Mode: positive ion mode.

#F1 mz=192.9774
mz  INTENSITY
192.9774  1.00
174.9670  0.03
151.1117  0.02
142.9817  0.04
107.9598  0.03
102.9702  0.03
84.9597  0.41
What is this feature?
Unknown. Retention 41 s.

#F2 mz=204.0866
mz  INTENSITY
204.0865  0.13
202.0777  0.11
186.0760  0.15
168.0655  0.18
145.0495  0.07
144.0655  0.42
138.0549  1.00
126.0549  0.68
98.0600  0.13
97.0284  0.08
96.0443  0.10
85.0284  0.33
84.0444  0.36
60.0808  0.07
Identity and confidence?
Composition C8H14NO5+; not identified further. Confidence 1.00. Retention 48 s.

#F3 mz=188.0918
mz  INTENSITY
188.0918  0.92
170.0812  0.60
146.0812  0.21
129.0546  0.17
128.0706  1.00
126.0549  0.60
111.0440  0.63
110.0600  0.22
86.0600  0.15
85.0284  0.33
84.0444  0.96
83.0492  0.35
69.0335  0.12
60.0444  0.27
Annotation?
Composition C8H14NO4+; not identified further. Class: Organooxygen compounds. Confidence 1.00. Retention 50 s.

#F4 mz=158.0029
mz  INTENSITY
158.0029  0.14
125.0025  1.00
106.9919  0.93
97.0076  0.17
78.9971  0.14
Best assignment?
No annotation. Retention 38 s.

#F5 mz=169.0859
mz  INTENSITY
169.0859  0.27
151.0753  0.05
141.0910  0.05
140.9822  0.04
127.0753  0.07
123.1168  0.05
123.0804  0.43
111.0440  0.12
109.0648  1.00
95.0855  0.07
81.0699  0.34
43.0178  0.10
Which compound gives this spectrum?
Likely formula C9H12O3 ([M+H]+, ion C9H13O3+). Confidence 0.83. Retention 3 s.
Candidates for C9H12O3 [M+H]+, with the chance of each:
0.27 3-methyl-2-(3-oxobutyl)-2H-furan-5-one, CC(=O)CCC1OC(=O)C=C1C
0.14 3,5-dimethyl-5-(2-oxopropyl)furan-2-one, CC(=O)CC1(C)C=C(C)C(=O)O1
0.05 CC(=O)CCC1=C(C)COC1=O (in silico)
0.54 something else

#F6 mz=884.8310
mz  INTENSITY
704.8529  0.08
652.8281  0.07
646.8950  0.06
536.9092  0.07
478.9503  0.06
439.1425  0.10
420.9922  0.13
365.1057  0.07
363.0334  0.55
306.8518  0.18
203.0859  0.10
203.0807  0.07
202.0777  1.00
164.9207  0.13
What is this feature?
Unassigned. Retention 44 s.

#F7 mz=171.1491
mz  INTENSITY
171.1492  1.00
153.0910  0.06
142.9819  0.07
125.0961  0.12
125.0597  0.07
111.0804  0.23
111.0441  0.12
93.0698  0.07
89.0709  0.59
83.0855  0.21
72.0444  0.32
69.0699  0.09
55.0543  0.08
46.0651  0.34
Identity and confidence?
Likely formula C9H18N2O ([M+H]+, ion C9H19N2O+). Confidence 0.95. Retention 34 s.
Candidates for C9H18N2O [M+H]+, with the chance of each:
0.38 3-Cyclohexyl-1,1-dimethylurea, CN(C)C(=O)NC1CCCCC1
0.62 something else

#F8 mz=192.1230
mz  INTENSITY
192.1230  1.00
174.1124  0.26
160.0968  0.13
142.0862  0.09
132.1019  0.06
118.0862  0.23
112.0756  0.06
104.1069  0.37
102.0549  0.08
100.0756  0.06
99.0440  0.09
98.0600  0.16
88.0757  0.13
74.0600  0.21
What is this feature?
Likely formula C8H17NO4 ([M+H]+, ion C8H18NO4+). Confidence 0.91. Retention 47 s.

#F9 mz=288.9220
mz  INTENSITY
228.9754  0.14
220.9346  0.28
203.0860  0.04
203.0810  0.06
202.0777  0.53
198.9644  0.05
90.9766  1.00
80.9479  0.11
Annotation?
No annotation. Retention 43 s.

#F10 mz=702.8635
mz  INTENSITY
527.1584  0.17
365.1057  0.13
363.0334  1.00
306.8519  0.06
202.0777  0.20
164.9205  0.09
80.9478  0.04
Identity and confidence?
Unassigned. Retention 45 s.

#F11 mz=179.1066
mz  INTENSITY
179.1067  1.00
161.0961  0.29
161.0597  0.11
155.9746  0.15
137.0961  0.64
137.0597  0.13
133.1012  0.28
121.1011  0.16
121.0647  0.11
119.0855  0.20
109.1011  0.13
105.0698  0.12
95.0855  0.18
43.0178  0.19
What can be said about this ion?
Composition C11H15O2+; not identified further. Class: Organooxygen compounds. Confidence 1.00. Retention 28 s.

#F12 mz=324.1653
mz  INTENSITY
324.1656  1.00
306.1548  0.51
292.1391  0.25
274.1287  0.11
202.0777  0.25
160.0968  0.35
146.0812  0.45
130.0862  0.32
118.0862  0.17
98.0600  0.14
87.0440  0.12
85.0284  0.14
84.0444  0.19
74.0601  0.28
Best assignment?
Likely formula C13H25NO8 ([M+H]+, ion C13H26NO8+). Confidence 0.89. Retention 49 s.

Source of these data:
Source given for the study: environmental samples
Sample metadata: method: laboratory 19; material: algae extract 45% in marine DOM; extract: PPL solid-phase extraction
Study: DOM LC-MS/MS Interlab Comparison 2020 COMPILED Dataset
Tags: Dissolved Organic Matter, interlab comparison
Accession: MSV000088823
